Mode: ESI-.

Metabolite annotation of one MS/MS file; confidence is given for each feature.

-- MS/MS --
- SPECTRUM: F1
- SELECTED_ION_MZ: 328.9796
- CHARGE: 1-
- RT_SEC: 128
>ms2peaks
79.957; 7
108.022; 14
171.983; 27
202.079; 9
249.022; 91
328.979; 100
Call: Likely formula C12H10O7S2 ([M-H]-, ion C12H9O7S2-).
Chance of each structure for C12H10O7S2 [M-H]-: 0.46 4-(4-sulfophenoxy)benzenesulfonic acid, O=S(=O)(O)c1ccc(Oc2ccc(S(=O)(=O)O)cc2)cc1; 0.54 other
Annotated peaks: 328.979 C12H9O7S2- precursor; 249.022 C12H9O4S- (SO3 lost); 171.983 C6H4O4S-•; 108.022 C6H4O2-•

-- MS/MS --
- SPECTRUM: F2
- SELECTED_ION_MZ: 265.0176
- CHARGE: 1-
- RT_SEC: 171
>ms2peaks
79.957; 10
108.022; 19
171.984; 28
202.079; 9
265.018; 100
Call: Likely formula C12H10O5S ([M-H]-, ion C12H9O5S-). Likely class: Benzene and substituted derivatives.
Chance of each structure for C12H10O5S [M-H]-: 0.48 4-(4-hydroxyphenoxy)benzenesulfonic acid, O=S(=O)(O)c1ccc(Oc2ccc(O)cc2)cc1; 0.04 4-(2-hydroxyphenoxy)benzenesulfonic acid, O=S(=O)(O)c1ccc(Oc2ccccc2O)cc1; 0.48 other
Annotated peaks: 265.018 C12H9O5S- precursor; 171.984 C6H4O4S-•; 108.022 C6H4O2-•

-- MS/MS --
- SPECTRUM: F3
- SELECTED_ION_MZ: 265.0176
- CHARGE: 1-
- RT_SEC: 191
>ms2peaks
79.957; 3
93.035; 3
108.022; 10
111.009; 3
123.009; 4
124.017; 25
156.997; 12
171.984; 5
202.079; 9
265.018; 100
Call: Likely formula C12H10O5S ([M-H]-, ion C12H9O5S-).
Chance of each structure for C12H10O5S [M-H]-: 0.14 4-(4-hydroxyphenyl)sulfonylbenzene-1,2-diol, O=S(=O)(c1ccc(O)cc1)c1ccc(O)c(O)c1 (in silico); 0.05 O=S(=O)(c1cccc(O)c1)c1ccc(O)c(O)c1 (in silico); 0.81 other
Annotated peaks: 265.018 C12H9O5S- precursor; 171.984 C6H4O4S-•; 156.997 C6H5O3S-; 124.017 C6H4O3-•; 111.009 C5H3O3-; 108.022 C6H4O2-•; 93.035 C6H5O-

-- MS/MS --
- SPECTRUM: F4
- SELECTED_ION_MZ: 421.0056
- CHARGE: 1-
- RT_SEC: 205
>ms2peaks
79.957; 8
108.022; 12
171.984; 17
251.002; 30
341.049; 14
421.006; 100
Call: Tentative composition C18H13O8S2-.
Chance of each structure for C18H14O8S2 [M-H]-: 0.30 4-[4-(4-sulfophenoxy)phenoxy]benzenesulfonic acid, O=S(=O)(O)c1ccc(Oc2ccc(Oc3ccc(S(=O)(=O)O)cc3)cc2)cc1; 0.09 O=S(=O)(c1ccc(S(=O)(=O)c2cc(O)ccc2O)cc1)c1cc(O)ccc1O; 0.08 O=S(=O)(c1cccc(S(=O)(=O)c2cc(O)ccc2O)c1)c1cc(O)ccc1O; 0.05 4-[3-(4-sulfophenoxy)phenoxy]benzenesulfonic acid, O=S(=O)(O)c1ccc(Oc2cccc(Oc3ccc(S(=O)(=O)O)cc3)c2)cc1; 0.48 other
Annotated peaks: 421.006 C18H13O8S2- precursor; 341.049 C18H13O5S- (SO3 lost); 251.002 C11H7O5S-; 171.984 C6H4O4S-•; 108.022 C6H4O2-•

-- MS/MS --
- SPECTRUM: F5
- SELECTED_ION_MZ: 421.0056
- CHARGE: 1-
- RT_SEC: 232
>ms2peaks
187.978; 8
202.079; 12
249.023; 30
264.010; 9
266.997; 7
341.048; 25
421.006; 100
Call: Likely formula C18H14O8S2 ([M-H]-, ion C18H13O8S2-).
Chance of each structure for C18H14O8S2 [M-H]-: 0.11 4-[4-(4-sulfophenoxy)phenoxy]benzenesulfonic acid, O=S(=O)(O)c1ccc(Oc2ccc(Oc3ccc(S(=O)(=O)O)cc3)cc2)cc1; 0.04 O=S(=O)(O)c1cc(Oc2ccc(S(=O)(=O)c3ccc(O)cc3)cc2)ccc1O (in silico); 0.85 other
Annotated peaks: 421.006 C18H13O8S2- precursor; 341.048 C18H13O5S- (SO3 lost); 266.997 C11H7O6S-; 264.010 C12H8O5S-•; 249.023 C12H9O4S-; 187.978 C6H4O5S-•

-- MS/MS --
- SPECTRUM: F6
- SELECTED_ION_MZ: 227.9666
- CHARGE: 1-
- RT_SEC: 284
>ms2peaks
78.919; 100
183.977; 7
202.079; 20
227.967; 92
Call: Likely formula C8H8BrNO2 ([M-H]-, ion C8H7BrNO2-).
Annotated peaks: 227.967 C8H7BrNO2- precursor; 183.977 C7H7BrN- (CO2 lost); 78.919 Br-

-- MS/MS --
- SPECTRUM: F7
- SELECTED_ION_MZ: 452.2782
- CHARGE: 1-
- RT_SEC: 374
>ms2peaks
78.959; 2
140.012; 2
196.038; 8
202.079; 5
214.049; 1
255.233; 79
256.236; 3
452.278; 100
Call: Lipid: LPE 16:0 (C21H44NO7P, [M-H]-).
Annotated peaks: 452.278 C21H43NO7P- precursor; 255.233 C16H31O2-; 196.038 C5H11NO5P-

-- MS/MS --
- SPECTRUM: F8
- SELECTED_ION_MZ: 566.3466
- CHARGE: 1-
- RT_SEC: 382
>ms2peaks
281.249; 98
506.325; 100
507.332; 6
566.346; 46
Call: Likely formula C26H52NO7P ([M+HCOO]-, ion C27H53NO9P-). Likely class: Glycerophospholipids.
Annotated peaks: 566.346 C27H53NO9P- precursor; 506.325 C25H49NO7P- (C2H4O2 lost); 281.249 C18H33O2-

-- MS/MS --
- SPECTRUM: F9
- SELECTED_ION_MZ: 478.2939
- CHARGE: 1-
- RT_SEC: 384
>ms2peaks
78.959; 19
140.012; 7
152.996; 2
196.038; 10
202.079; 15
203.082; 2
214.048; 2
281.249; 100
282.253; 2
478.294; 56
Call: Lipid: LPE 18:1 (C23H46NO7P, [M-H]-).
Annotated peaks: 478.294 C23H45NO7P- precursor; 281.249 C18H33O2-; 196.038 C5H11NO5P-; 140.012 C2H7NO4P-; 78.959 O3P-

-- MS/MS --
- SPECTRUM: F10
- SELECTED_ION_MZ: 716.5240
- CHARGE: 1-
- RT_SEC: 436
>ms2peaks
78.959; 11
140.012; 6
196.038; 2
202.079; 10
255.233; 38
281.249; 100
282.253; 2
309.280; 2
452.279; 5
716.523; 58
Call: phosphatidylethanolamine; PE 16:0_18:1; C39H76NO8P; [M-H]-. Chain lengths come from the fragments; sn-positions and double-bond positions are open.
Annotated peaks: 716.523 C39H75NO8P- precursor; 452.279 C21H43NO7P-; 281.249 C18H33O2-; 255.233 C16H31O2-; 140.012 C2H7NO4P-; 78.959 O3P-

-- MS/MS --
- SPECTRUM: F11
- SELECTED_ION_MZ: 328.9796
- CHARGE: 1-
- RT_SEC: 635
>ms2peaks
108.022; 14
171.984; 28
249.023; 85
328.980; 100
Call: Likely formula C12H10O7S2 ([M-H]-, ion C12H9O7S2-).
Chance of each structure for C12H10O7S2 [M-H]-: 0.46 4-(4-sulfophenoxy)benzenesulfonic acid, O=S(=O)(O)c1ccc(Oc2ccc(S(=O)(=O)O)cc2)cc1; 0.54 other
Annotated peaks: 328.980 C12H9O7S2- precursor; 249.023 C12H9O4S- (SO3 lost); 171.984 C6H4O4S-•; 108.022 C6H4O2-•
